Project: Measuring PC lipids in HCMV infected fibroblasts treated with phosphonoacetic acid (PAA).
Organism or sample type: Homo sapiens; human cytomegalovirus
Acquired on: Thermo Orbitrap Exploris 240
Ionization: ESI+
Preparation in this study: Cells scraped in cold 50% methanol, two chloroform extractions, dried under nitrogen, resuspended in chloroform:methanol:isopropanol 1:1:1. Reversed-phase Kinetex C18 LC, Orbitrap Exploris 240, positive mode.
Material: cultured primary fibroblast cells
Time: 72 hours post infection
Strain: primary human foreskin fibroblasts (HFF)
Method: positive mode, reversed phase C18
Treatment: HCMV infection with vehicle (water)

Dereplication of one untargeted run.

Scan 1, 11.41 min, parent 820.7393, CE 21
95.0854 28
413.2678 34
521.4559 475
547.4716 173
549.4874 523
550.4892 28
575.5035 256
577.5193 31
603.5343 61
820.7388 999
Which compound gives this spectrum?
Level 3: TG 48:2 | C51H94O6 | [M+NH4]+.
Peaks: 95.0854 = C7H11+ | 521.4559 = C33H61O4+ | 547.4716 = C35H63O4+ | 549.4874 = C35H65O4+ | 575.5035 = C37H67O4+ | 577.5193 = C37H69O4+ | 603.5343 = C39H71O4+ | 820.7388 = C51H98NO6+ precursor

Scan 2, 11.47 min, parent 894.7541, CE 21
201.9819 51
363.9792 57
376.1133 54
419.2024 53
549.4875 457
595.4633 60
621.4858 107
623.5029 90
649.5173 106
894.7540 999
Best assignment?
Level 3: TG 54:7 | C57H96O6 | [M+NH4]+.
Peaks: 549.4875 = C35H65O4+ | 621.4858 = C41H65O4+ | 623.5029 = C41H67O4+ | 649.5173 = C43H69O4+ | 894.7540 = C57H100NO6+ precursor

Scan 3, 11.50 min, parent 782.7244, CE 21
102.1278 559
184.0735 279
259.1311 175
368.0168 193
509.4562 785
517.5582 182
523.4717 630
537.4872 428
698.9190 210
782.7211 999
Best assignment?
Level 4: C48H96NO6+.
Peaks: 102.1278 = C6H16N+ | 184.0735 = C9H12O4+• | 509.4562 = C32H61O4+ | 523.4717 = C33H63O4+ | 537.4872 = C34H65O4+ | 782.7211 = C48H96NO6+ precursor

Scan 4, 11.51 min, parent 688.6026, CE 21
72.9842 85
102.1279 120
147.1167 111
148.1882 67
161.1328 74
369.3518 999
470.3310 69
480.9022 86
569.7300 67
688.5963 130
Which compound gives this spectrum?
The ion is C47H78NO2+. Likely class: Steroids and steroid derivatives.
Peaks: 147.1167 = C11H15+ | 161.1328 = C12H17+ | 369.3518 = C27H45+ | 688.5963 = C47H78NO2+ precursor

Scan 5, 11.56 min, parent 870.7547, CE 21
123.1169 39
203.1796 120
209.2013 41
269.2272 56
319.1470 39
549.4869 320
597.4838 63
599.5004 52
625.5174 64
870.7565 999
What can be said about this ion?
Likely formula C55H96O6 ([M+NH4]+, ion C55H100NO6+). Likely class: Glycerolipids.
Peaks: 123.1169 = C9H15+ | 203.1796 = C15H23+ | 269.2272 = C20H29+ | 549.4869 = C35H65O4+ | 625.5174 = C41H69O4+ | 870.7565 = C55H100NO6+ precursor

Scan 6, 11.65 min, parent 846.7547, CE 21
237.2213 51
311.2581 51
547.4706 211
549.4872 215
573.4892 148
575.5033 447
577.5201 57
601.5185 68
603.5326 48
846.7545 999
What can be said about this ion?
Lipid: TG 50:3 (C53H96O6, [M+NH4]+). Sum composition; the individual chains are not resolved.
Peaks: 237.2213 = C16H29O+ | 311.2581 = C19H35O3+ | 547.4706 = C35H63O4+ | 549.4872 = C35H65O4+ | 573.4892 = C37H65O4+ | 575.5033 = C37H67O4+ | 577.5201 = C37H69O4+ | 601.5185 = C39H69O4+ | 846.7545 = C53H100NO6+ precursor

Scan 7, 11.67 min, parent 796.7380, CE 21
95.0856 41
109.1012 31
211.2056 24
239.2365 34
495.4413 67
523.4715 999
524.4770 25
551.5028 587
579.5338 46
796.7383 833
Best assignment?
Level 3: TG 46:0 | C49H94O6 | [M+NH4]+.
Peaks: 95.0856 = C7H11+ | 495.4413 = C31H59O4+ | 523.4715 = C33H63O4+ | 551.5028 = C35H67O4+ | 579.5338 = C37H71O4+ | 796.7383 = C49H98NO6+ precursor

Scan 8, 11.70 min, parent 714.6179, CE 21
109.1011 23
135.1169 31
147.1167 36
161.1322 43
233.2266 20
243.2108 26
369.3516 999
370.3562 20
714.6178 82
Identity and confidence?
Fragments are those of a cholesteryl ester. Mass fits CE 22:6, C49H76O2, as [M+NH4]+.
Peaks: 161.1322 = C12H17+ | 369.3516 = C27H45+ | 714.6178 = C49H80NO2+ precursor

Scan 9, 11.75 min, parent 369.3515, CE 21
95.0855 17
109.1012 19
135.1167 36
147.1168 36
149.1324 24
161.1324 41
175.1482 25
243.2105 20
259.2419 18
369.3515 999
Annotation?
The ion is C27H45+. Likely class: Steroids and steroid derivatives. Possibly formed in the source.
Peaks: 95.0855 = C7H11+ | 109.1012 = C8H13+ | 135.1167 = C10H15+ | 147.1168 = C11H15+ | 149.1324 = C11H17+ | 161.1324 = C12H17+ | 175.1482 = C13H19+ | 243.2105 = C18H27+ | 259.2419 = C19H31+ | 369.3515 = C27H45+ precursor

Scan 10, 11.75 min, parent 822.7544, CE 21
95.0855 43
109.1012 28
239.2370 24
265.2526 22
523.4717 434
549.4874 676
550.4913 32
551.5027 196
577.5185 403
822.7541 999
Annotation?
[M+NH4]+ of TG 48:1, C51H96O6 (rule-based lipid annotation).
Peaks: 95.0855 = C7H11+ | 109.1012 = C8H13+ | 523.4717 = C33H63O4+ | 549.4874 = C35H65O4+ | 551.5027 = C35H67O4+ | 577.5185 = C37H69O4+ | 822.7541 = C51H100NO6+ precursor

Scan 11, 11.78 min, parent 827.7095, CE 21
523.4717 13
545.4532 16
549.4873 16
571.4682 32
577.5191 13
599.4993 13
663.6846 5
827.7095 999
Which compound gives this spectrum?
Likely formula C51H96O6 ([M+Na]+, ion C51H96NaO6+). Likely class: Glycerolipids.
Peaks: 523.4717 = C33H63O4+ | 545.4532 = C33H62NaO4+ | 549.4873 = C35H65O4+ | 571.4682 = C35H64NaO4+ | 577.5191 = C37H69O4+ | 599.4993 = C37H68NaO4+ | 827.7095 = C51H96NaO6+ precursor

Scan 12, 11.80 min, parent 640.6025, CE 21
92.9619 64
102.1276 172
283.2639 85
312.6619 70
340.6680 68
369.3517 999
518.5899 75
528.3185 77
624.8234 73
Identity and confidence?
The ion is C43H78NO2+. Likely class: Steroids and steroid derivatives.
Peaks: 283.2639 = C18H35O2+ | 369.3517 = C27H45+
